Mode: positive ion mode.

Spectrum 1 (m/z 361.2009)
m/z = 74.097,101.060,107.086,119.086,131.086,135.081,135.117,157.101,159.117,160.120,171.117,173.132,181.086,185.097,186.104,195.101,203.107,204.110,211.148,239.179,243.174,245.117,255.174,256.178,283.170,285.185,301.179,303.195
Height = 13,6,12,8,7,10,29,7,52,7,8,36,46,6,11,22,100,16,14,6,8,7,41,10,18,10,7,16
C21H29O5+; most likely C21H28O5 as [M+H]+. No structure assigned. Estimated probability 0.91. Retention 350 s.
Fragment ions: 285.185: C19H25O2+ (loss of C2H4O3) | 283.170: C19H23O2+ (loss of C2H6O3) | 255.174: C18H23O+ | 245.117: C15H17O3+ | 243.174: C17H23O+ | 239.179: C18H23+ | 211.148: C16H19+ | 203.107: C13H15O2+ | 195.101: C11H15O3+ | 186.104: C13H14O+• | 185.097: C13H13O+ | 181.086: C10H13O3+ | 173.132: C13H17+ | 171.117: C13H15+ | 159.117: C12H15+ | 157.101: C12H13+ | 135.117: C10H15+ | 135.081: C9H11O+ | 131.086: C10H11+ | 119.086: C9H11+ | 107.086: C8H11+ | 101.060: C5H9O2+
Possible structures (probability): 19% COC(=O)C1(C)CCCC23COC4C5OC(=O)C=C5C(C)C(CCC12)C43 as [M+H]+ | 11% C=C1CC2(C(=O)OC)CC1CCC2C1(C)CCCC2(C)C(=O)OC(=O)C21 as [M+H]+ | 6% C=C1CC23CC1CCC2C1(CCCC(C)(C(=O)OC)C1C=O)COC3=O as [M+H]+ | 4% methylmitrekaurenate, C=C1CC2(C(=O)O)CC1CCC2C1(C)CCCC(C)(C(=O)OC)C1C(=O)O as [M+H-H2O]+ | 3% C=C1C(=O)C23COC(=O)C4C(C)(C(=O)OC)CCCC4(C)C2CCC1C3 as [M+H]+ | 57% not listed

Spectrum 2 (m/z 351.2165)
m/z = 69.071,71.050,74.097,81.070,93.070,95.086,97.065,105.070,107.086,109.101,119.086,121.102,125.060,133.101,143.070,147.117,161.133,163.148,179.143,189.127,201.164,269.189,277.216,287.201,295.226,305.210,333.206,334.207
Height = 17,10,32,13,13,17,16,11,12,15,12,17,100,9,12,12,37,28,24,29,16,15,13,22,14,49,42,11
C20H31O5+; most likely C20H30O5 as [M+H]+. No structure assigned. Estimated probability 0.91. Retention 354 s.
Fragment ions: 333.206: C20H29O4+ (loss of H2O) | 287.201: C19H27O2+ (loss of CH2O2 + H2O) | 201.164: C15H21+ | 189.127: C13H17O+ | 179.143: C12H19O+ | 163.148: C12H19+ | 161.133: C12H17+ | 147.117: C11H15+ | 143.070: C7H11O3+ | 125.060: C7H9O2+ | 119.086: C9H11+ | 109.101: C8H13+ | 107.086: C8H11+ | 105.070: C8H9+ | 97.065: C6H9O+ | 95.086: C7H11+ | 93.070: C7H9+ | 81.070: C6H9+ | 71.050: C4H7O+ | 69.071: C5H9+

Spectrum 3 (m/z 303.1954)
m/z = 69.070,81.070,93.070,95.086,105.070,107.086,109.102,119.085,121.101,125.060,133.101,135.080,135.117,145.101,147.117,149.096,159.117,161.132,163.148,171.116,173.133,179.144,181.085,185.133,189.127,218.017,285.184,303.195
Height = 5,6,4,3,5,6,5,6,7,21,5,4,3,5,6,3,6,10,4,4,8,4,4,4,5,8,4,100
Composition C19H27O3+; not identified further. Estimated probability 1.00. Retention 355 s.
Fragment ions: 303.195: C19H27O3+ (precursor) | 189.127: C13H17O+ | 185.133: C14H17+ | 181.085: C10H13O3+ | 179.144: C12H19O+ | 173.133: C13H17+ | 171.116: C13H15+ | 163.148: C12H19+ | 161.132: C12H17+ | 159.117: C12H15+ | 149.096: C10H13O+ | 147.117: C11H15+ | 145.101: C11H13+ | 135.117: C10H15+ | 135.080: C9H11O+ | 125.060: C7H9O2+ | 119.085: C9H11+ | 109.102: C8H13+ | 107.086: C8H11+ | 105.070: C8H9+ | 95.086: C7H11+ | 93.070: C7H9+ | 81.070: C6H9+ | 69.070: C5H9+

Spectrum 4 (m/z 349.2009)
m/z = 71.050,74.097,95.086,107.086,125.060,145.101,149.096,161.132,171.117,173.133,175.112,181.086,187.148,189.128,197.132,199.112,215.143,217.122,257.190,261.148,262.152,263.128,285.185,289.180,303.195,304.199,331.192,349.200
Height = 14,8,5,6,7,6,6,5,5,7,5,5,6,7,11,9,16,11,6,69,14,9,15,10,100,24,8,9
C20H29O5+; most likely C20H28O5 as [M+H]+. No structure assigned. Estimated probability 0.93. Retention 356 s.
Fragment ions: 349.200: C20H29O5+ (precursor) | 331.192: C20H27O4+ (loss of H2O) | 303.195: C19H27O3+ (loss of CH2O2) | 289.180: C18H25O3+ (loss of C2H4O2) | 285.185: C19H25O2+ (loss of CH2O2 + H2O) | 263.128: C15H19O4+ (loss of C5H10O) | 261.148: C16H21O3+ (loss of C4H8O2) | 257.190: C18H25O+ (loss of C2H4O4) | 217.122: C14H17O2+ | 215.143: C15H19O+ | 199.112: C14H15O+ | 197.132: C15H17+ | 189.128: C13H17O+ | 187.148: C14H19+ | 181.086: C10H13O3+ | 175.112: C12H15O+ | 173.133: C13H17+ | 171.117: C13H15+ | 149.096: C10H13O+ | 145.101: C11H13+ | 125.060: C7H9O2+ | 107.086: C8H11+ | 95.086: C7H11+ | 71.050: C4H7O+

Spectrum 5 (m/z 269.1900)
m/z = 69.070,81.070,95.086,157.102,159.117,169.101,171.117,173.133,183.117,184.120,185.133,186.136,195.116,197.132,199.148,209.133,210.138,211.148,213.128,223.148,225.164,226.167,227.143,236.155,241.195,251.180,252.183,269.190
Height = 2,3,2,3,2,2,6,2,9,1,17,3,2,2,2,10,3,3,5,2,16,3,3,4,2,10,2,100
Composition C19H25O+; not identified further. Estimated probability 1.00. Retention 359 s.
Fragment ions: 269.190: C19H25O+ (precursor) | 251.180: C19H23+ (loss of H2O) | 241.195: C18H25+ (loss of CO) | 227.143: C16H19O+ (loss of C3H6) | 225.164: C17H21+ (loss of C2H4O) | 223.148: C17H19+ (loss of C2H6O) | 213.128: C15H17O+ (loss of C4H8) | 211.148: C16H19+ (loss of C3H6O) | 209.133: C16H17+ (loss of C3H8O) | 199.148: C15H19+ (loss of C4H6O) | 197.132: C15H17+ (loss of C4H8O) | 195.116: C15H15+ (loss of C4H10O) | 185.133: C14H17+ (loss of C5H8O) | 183.117: C14H15+ (loss of C5H10O) | 173.133: C13H17+ (loss of C6H8O) | 171.117: C13H15+ (loss of C6H10O) | 169.101: C13H13+ | 159.117: C12H15+ | 157.102: C12H13+ | 95.086: C7H11+ | 81.070: C6H9+ | 69.070: C5H9+

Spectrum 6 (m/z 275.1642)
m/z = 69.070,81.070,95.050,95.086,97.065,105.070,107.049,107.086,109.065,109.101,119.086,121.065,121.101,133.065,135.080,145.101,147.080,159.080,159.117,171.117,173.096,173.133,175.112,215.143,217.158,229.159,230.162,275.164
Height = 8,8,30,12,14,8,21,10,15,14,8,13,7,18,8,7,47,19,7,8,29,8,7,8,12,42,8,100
C17H23O3+; most likely C17H22O3 as [M+H]+. No structure assigned. Estimated probability 0.95. Retention 360 s.
Fragment ions: 275.164: C17H23O3+ (precursor) | 229.159: C16H21O+ (loss of CH2O2) | 217.158: C15H21O+ (loss of C2H2O2) | 215.143: C15H19O+ (loss of C2H4O2) | 175.112: C12H15O+ | 173.133: C13H17+ | 173.096: C12H13O+ | 171.117: C13H15+ | 159.117: C12H15+ | 159.080: C11H11O+ | 147.080: C10H11O+ | 145.101: C11H13+ | 135.080: C9H11O+ | 133.065: C9H9O+ | 121.065: C8H9O+ | 119.086: C9H11+ | 109.101: C8H13+ | 109.065: C7H9O+ | 107.086: C8H11+ | 107.049: C7H7O+ | 105.070: C8H9+ | 97.065: C6H9O+ | 95.086: C7H11+ | 95.050: C6H7O+ | 81.070: C6H9+ | 69.070: C5H9+
Possible structures for C17H22O3 [M+H]+ (probability): 29% Podocarpic acid, CC1(C(=O)O)CCCC2(C)c3cc(O)ccc3CCC12 | 3% CC1(C(=O)O)CCCC2(C)C3C=CC(=O)C=C3CCC12 (in silico) | 68% not listed

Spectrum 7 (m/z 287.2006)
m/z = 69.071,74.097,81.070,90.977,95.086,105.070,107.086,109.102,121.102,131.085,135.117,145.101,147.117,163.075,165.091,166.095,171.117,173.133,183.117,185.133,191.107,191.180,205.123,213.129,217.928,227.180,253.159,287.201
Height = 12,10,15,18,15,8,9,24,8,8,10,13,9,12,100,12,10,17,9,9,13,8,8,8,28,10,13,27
Composition C19H27O2+; not identified further. Estimated probability 1.00. Retention 362 s.
Fragment ions: 287.201: C19H27O2+ (precursor) | 253.159: C18H21O+ (loss of CH6O) | 227.180: C17H23+ (loss of C2H4O2) | 213.129: C15H17O+ (loss of C4H10O) | 205.123: C13H17O2+ (loss of C6H10) | 191.180: C14H23+ (loss of C5H4O2) | 191.107: C12H15O2+ (loss of C7H12) | 185.133: C14H17+ | 183.117: C14H15+ | 173.133: C13H17+ | 171.117: C13H15+ | 165.091: C10H13O2+ | 163.075: C10H11O2+ | 147.117: C11H15+ | 145.101: C11H13+ | 135.117: C10H15+ | 131.085: C10H11+ | 109.102: C8H13+ | 107.086: C8H11+ | 105.070: C8H9+ | 95.086: C7H11+ | 81.070: C6H9+ | 69.071: C5H9+

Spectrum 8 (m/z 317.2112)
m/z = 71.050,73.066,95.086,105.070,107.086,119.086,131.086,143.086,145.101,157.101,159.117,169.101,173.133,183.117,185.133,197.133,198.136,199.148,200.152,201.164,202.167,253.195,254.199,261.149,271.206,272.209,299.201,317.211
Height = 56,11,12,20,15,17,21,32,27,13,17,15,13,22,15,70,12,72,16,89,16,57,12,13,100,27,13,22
Composition C20H29O3+; not identified further. Estimated probability 1.00. Retention 365 s.
Fragment ions: 317.211: C20H29O3+ (precursor) | 299.201: C20H27O2+ (loss of H2O) | 271.206: C19H27O+ (loss of CH2O2) | 261.149: C16H21O3+ (loss of C4H8) | 253.195: C19H25+ (loss of CH2O2 + H2O) | 201.164: C15H21+ | 199.148: C15H19+ | 197.133: C15H17+ | 185.133: C14H17+ | 183.117: C14H15+ | 173.133: C13H17+ | 169.101: C13H13+ | 159.117: C12H15+ | 157.101: C12H13+ | 145.101: C11H13+ | 143.086: C11H11+ | 131.086: C10H11+ | 119.086: C9H11+ | 107.086: C8H11+ | 105.070: C8H9+ | 95.086: C7H11+ | 73.066: C4H9O+ | 71.050: C4H7O+

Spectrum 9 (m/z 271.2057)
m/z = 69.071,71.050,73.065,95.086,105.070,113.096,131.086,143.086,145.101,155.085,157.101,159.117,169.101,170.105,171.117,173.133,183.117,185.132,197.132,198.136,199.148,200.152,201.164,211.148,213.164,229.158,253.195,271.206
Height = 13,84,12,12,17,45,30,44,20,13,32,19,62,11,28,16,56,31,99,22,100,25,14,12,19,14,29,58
Composition C19H27O+; not identified further. Estimated probability 1.00. Retention 365 s.
Fragment ions: 271.206: C19H27O+ (precursor) | 253.195: C19H25+ (loss of H2O) | 229.158: C16H21O+ (loss of C3H6) | 213.164: C16H21+ (loss of C3H6O) | 211.148: C16H19+ (loss of C3H8O) | 201.164: C15H21+ (loss of C4H6O) | 199.148: C15H19+ (loss of C4H8O) | 197.132: C15H17+ (loss of C4H10O) | 185.132: C14H17+ (loss of C5H10O) | 183.117: C14H15+ (loss of C5H12O) | 173.133: C13H17+ (loss of C6H10O) | 171.117: C13H15+ | 169.101: C13H13+ | 159.117: C12H15+ | 157.101: C12H13+ | 155.085: C12H11+ | 145.101: C11H13+ | 143.086: C11H11+ | 131.086: C10H11+ | 113.096: C7H13O+ | 105.070: C8H9+ | 95.086: C7H11+ | 73.065: C4H9O+ | 71.050: C4H7O+ | 69.071: C5H9+

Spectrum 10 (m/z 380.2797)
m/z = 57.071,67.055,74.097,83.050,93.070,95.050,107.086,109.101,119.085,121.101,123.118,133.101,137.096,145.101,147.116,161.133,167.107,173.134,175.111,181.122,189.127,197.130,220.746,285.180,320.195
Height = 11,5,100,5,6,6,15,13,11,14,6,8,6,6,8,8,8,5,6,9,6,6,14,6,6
Composition C22H38NO4+; not identified further. Estimated probability 1.00. Retention 366 s.
Fragment ions: 189.127: C13H17O+ | 181.122: C11H17O2+ | 173.134: C13H17+ | 167.107: C10H15O2+ | 161.133: C12H17+ | 145.101: C11H13+ | 137.096: C9H13O+ | 123.118: C9H15+ | 119.085: C9H11+ | 109.101: C8H13+ | 107.086: C8H11+ | 95.050: C6H7O+ | 93.070: C7H9+ | 83.050: C5H7O+ | 74.097: C4H12N+ | 67.055: C5H7+ | 57.071: C4H9+

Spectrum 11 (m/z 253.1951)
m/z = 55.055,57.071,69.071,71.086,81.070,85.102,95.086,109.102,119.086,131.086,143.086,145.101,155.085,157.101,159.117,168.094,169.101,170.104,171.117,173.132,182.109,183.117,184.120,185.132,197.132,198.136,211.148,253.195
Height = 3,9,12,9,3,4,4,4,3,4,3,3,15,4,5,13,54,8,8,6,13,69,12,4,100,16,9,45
Composition C19H25+; not identified further. Estimated probability 1.00. Retention 366 s.
Fragment ions: 253.195: C19H25+ (precursor) | 211.148: C16H19+ (loss of C3H6) | 197.132: C15H17+ (loss of C4H8) | 183.117: C14H15+ (loss of C5H10) | 182.109: C14H14+• | 173.132: C13H17+ (loss of C6H8) | 171.117: C13H15+ (loss of C6H10) | 169.101: C13H13+ (loss of C6H12) | 168.094: C13H12+• | 159.117: C12H15+ (loss of C7H10) | 155.085: C12H11+ (loss of C7H14) | 95.086: C7H11+ | 71.086: C5H11+ | 69.071: C5H9+ | 57.071: C4H9+

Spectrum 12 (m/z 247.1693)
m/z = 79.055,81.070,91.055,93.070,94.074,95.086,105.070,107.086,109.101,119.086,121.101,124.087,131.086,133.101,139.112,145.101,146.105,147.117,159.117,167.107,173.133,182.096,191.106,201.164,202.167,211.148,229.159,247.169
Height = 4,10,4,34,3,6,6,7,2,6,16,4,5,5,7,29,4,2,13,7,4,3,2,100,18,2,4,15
C16H23O2+; most likely C16H22O2 as [M+H]+. No structure assigned. Estimated probability 0.86. Retention 366 s.
Fragment ions: 247.169: C16H23O2+ (precursor) | 201.164: C15H21+ (loss of CH2O2) | 167.107: C10H15O2+ (loss of C6H8) | 159.117: C12H15+ (loss of C4H8O2) | 145.101: C11H13+ | 139.112: C9H15O+ | 131.086: C10H11+ | 119.086: C9H11+ | 107.086: C8H11+ | 105.070: C8H9+ | 95.086: C7H11+ | 93.070: C7H9+ | 91.055: C7H7+ | 81.070: C6H9+

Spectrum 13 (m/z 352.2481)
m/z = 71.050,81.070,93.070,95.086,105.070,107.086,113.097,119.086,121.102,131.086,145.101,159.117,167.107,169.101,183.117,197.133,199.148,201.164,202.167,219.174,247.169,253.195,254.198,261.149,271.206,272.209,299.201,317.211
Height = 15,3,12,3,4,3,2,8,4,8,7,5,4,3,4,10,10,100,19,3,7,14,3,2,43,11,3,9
C20H34NO4+; most likely C20H30O4 as [M+NH4]+. No structure assigned. Estimated probability 0.98. Retention 367 s.
Fragment ions: 317.211: C20H29O3+ (loss of H2O + NH3) | 271.206: C19H27O+ (loss of CH7NO3) | 253.195: C19H25+ (loss of CH9NO4) | 247.169: C16H23O2+ | 201.164: C15H21+ | 159.117: C12H15+ | 145.101: C11H13+ | 131.086: C10H11+ | 119.086: C9H11+ | 105.070: C8H9+ | 93.070: C7H9+ | 71.050: C4H7O+

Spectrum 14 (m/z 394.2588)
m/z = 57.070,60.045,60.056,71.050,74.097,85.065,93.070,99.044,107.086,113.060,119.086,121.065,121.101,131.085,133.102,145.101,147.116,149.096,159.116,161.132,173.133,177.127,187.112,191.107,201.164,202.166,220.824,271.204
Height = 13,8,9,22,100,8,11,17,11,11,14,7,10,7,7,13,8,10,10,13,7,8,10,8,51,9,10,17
Composition C22H36NO5+; not identified further. Estimated probability 0.90. Retention 367 s.
Fragment ions: 201.164: C15H21+ | 191.107: C12H15O2+ | 187.112: C13H15O+ | 177.127: C12H17O+ | 173.133: C13H17+ | 161.132: C12H17+ | 159.116: C12H15+ | 149.096: C10H13O+ | 147.116: C11H15+ | 145.101: C11H13+ | 131.085: C10H11+ | 121.065: C8H9O+ | 119.086: C9H11+ | 113.060: C6H9O2+ | 107.086: C8H11+ | 99.044: C5H7O2+ | 93.070: C7H9+ | 85.065: C5H9O+ | 74.097: C4H12N+ | 71.050: C4H7O+ | 60.045: C2H6NO+ | 57.070: C4H9+

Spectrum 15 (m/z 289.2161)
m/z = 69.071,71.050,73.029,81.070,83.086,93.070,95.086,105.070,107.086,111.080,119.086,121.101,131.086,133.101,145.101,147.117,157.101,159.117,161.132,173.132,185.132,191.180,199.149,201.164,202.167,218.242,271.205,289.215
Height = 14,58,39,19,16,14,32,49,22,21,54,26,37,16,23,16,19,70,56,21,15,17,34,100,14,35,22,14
Composition C19H29O2+; not identified further. Estimated probability 1.00. Retention 368 s.
Fragment ions: 289.215: C19H29O2+ (precursor) | 201.164: C15H21+ (loss of C4H8O2) | 199.149: C15H19+ (loss of C4H10O2) | 191.180: C14H23+ (loss of C5H6O2) | 173.132: C13H17+ | 161.132: C12H17+ | 159.117: C12H15+ | 157.101: C12H13+ | 147.117: C11H15+ | 145.101: C11H13+ | 131.086: C10H11+ | 119.086: C9H11+ | 111.080: C7H11O+ | 107.086: C8H11+ | 105.070: C8H9+ | 95.086: C7H11+ | 93.070: C7H9+ | 83.086: C6H11+ | 81.070: C6H9+ | 73.029: C3H5O2+ | 71.050: C4H7O+ | 69.071: C5H9+

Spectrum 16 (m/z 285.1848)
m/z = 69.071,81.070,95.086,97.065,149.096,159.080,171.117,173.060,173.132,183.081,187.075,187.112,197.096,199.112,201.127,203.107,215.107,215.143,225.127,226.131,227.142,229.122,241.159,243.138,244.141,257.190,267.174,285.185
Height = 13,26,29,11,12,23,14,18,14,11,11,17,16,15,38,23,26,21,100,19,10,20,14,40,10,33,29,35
Composition C19H25O2+; not identified further. Estimated probability 1.00. Retention 371 s.
Fragment ions: 285.185: C19H25O2+ (precursor) | 267.174: C19H23O+ (loss of H2O) | 257.190: C18H25O+ (loss of CO) | 243.138: C16H19O2+ (loss of C3H6) | 241.159: C17H21O+ (loss of C2H4O) | 229.122: C15H17O2+ (loss of C4H8) | 225.127: C16H17O+ (loss of C3H8O) | 215.143: C15H19O+ (loss of C4H6O) | 215.107: C14H15O2+ (loss of C5H10) | 203.107: C13H15O2+ (loss of C6H10) | 201.127: C14H17O+ (loss of C5H8O) | 199.112: C14H15O+ (loss of C5H10O) | 197.096: C14H13O+ (loss of C5H12O) | 187.112: C13H15O+ (loss of C6H10O) | 187.075: C12H11O2+ (loss of C7H14) | 183.081: C13H11O+ | 173.132: C13H17+ | 173.060: C11H9O2+ | 171.117: C13H15+ | 159.080: C11H11O+ | 149.096: C10H13O+ | 97.065: C6H9O+ | 95.086: C7H11+ | 81.070: C6H9+ | 69.071: C5H9+

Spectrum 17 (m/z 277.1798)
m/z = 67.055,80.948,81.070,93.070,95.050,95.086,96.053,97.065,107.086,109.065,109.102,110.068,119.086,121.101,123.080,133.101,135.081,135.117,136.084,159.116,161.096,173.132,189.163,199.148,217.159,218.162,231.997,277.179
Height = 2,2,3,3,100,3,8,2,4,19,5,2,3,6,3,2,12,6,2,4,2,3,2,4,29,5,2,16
Composition C17H25O3+; not identified further. Class: Prenol lipids. Estimated probability 1.00. Retention 371 s.
Fragment ions: 277.179: C17H25O3+ (precursor) | 217.159: C15H21O+ (loss of C2H4O2) | 199.148: C15H19+ (loss of C2H6O3) | 135.117: C10H15+ | 135.081: C9H11O+ | 109.102: C8H13+ | 109.065: C7H9O+ | 95.050: C6H7O+

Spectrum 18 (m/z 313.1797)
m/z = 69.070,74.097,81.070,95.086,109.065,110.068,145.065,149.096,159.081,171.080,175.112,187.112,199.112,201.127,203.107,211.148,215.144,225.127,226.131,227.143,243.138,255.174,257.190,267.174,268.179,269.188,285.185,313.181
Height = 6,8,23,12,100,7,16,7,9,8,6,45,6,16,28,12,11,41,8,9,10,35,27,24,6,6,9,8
Composition C20H25O3+; not identified further. Estimated probability 1.00. Retention 371 s.
Fragment ions: 313.181: C20H25O3+ (precursor) | 285.185: C19H25O2+ (loss of CO) | 267.174: C19H23O+ (loss of CH2O2) | 257.190: C18H25O+ (loss of C2O2) | 255.174: C18H23O+ (loss of C2H2O2) | 243.138: C16H19O2+ (loss of C4H6O) | 227.143: C16H19O+ (loss of C4H6O2) | 225.127: C16H17O+ (loss of C4H8O2) | 215.144: C15H19O+ (loss of C5H6O2) | 211.148: C16H19+ | 203.107: C13H15O2+ | 201.127: C14H17O+ | 199.112: C14H15O+ | 187.112: C13H15O+ | 175.112: C12H15O+ | 171.080: C12H11O+ | 159.081: C11H11O+ | 149.096: C10H13O+ | 145.065: C10H9O+ | 109.065: C7H9O+ | 95.086: C7H11+ | 81.070: C6H9+ | 69.070: C5H9+

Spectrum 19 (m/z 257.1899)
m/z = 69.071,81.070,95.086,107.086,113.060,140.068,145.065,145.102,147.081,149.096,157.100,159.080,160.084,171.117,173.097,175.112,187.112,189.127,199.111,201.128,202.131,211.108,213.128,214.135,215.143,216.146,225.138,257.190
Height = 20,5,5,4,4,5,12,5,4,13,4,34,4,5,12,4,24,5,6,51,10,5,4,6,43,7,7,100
Composition C18H25O+; not identified further. Estimated probability 0.99. Retention 372 s.
Fragment ions: 257.190: C18H25O+ (precursor) | 215.143: C15H19O+ (loss of C3H6) | 214.135: C15H18O+• | 213.128: C15H17O+ (loss of C3H8) | 201.128: C14H17O+ (loss of C4H8) | 189.127: C13H17O+ (loss of C5H8) | 187.112: C13H15O+ (loss of C5H10) | 175.112: C12H15O+ (loss of C6H10) | 173.097: C12H13O+ (loss of C6H12) | 171.117: C13H15+ (loss of C5H10O) | 159.080: C11H11O+ (loss of C7H14) | 149.096: C10H13O+ | 147.081: C10H11O+ | 145.102: C11H13+ | 145.065: C10H9O+ | 107.086: C8H11+ | 95.086: C7H11+ | 81.070: C6H9+ | 69.071: C5H9+

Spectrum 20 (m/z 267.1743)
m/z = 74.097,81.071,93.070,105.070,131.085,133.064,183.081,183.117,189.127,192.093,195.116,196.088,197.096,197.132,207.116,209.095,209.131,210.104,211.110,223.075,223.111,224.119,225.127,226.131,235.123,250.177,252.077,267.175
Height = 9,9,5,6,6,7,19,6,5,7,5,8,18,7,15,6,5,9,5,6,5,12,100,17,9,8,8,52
Composition C19H23O+; not identified further. Estimated probability 1.00. Retention 372 s.
Fragment ions: 267.175: C19H23O+ (precursor) | 225.127: C16H17O+ (loss of C3H6) | 224.119: C16H16O+• | 207.116: C16H15+ (loss of C3H8O) | 197.132: C15H17+ (loss of C4H6O) | 197.096: C14H13O+ (loss of C5H10) | 195.116: C15H15+ (loss of C4H8O) | 183.117: C14H15+ (loss of C5H8O) | 183.081: C13H11O+ (loss of C6H12) | 133.064: C9H9O+ | 131.085: C10H11+ | 105.070: C8H9+ | 93.070: C7H9+ | 81.071: C6H9+

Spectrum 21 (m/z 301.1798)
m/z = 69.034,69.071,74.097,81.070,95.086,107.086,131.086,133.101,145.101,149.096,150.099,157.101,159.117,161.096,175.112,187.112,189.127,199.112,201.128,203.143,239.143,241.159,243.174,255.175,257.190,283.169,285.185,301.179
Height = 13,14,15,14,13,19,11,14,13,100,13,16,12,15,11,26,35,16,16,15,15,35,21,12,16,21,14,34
Composition C19H25O3+; not identified further. Estimated probability 0.98. Retention 373 s.
Fragment ions: 301.179: C19H25O3+ (precursor) | 283.169: C19H23O2+ (loss of H2O) | 257.190: C18H25O+ (loss of CO2) | 255.175: C18H23O+ (loss of CH2O2) | 243.174: C17H23O+ (loss of C2H2O2) | 241.159: C17H21O+ (loss of C2H4O2) | 239.143: C17H19O+ (loss of C2H6O2) | 203.143: C14H19O+ (loss of C5H6O2) | 201.128: C14H17O+ | 199.112: C14H15O+ | 189.127: C13H17O+ | 187.112: C13H15O+ | 175.112: C12H15O+ | 161.096: C11H13O+ | 159.117: C12H15+ | 157.101: C12H13+ | 149.096: C10H13O+ | 145.101: C11H13+ | 131.086: C10H11+ | 107.086: C8H11+ | 95.086: C7H11+ | 81.070: C6H9+ | 69.071: C5H9+ | 69.034: C4H5O+

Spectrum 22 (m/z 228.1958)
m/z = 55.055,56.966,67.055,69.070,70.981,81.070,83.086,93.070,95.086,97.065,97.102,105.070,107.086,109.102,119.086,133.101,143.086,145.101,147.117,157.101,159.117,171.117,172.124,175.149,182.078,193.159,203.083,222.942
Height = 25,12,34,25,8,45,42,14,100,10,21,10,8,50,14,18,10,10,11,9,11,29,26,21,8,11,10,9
Composition C13H26NO2+; not identified further. Estimated probability 1.00. Retention 374 s.
Fragment ions: 193.159: C13H21O+ (loss of H2O + NH3) | 175.149: C13H19+ (loss of 2 H2O + NH3) | 147.117: C11H15+ (loss of C2H11NO2) | 119.086: C9H11+ | 109.102: C8H13+ | 107.086: C8H11+ | 105.070: C8H9+ | 97.102: C7H13+ | 97.065: C6H9O+ | 95.086: C7H11+ | 93.070: C7H9+ | 83.086: C6H11+ | 81.070: C6H9+ | 69.070: C5H9+ | 67.055: C5H7+ | 55.055: C4H7+

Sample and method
Source given for the study: environmental samples
Instrument: Q Exactive HF
Preparation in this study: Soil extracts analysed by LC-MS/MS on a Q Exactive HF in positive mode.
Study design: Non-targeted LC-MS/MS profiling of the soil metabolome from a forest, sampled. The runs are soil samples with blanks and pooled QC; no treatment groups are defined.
Setting: forest
Material: forest soil
Method: positive mode LC-MS/MS, Q Exactive HF
Title: Tuebingen Forest Soil Meta-Metabolome
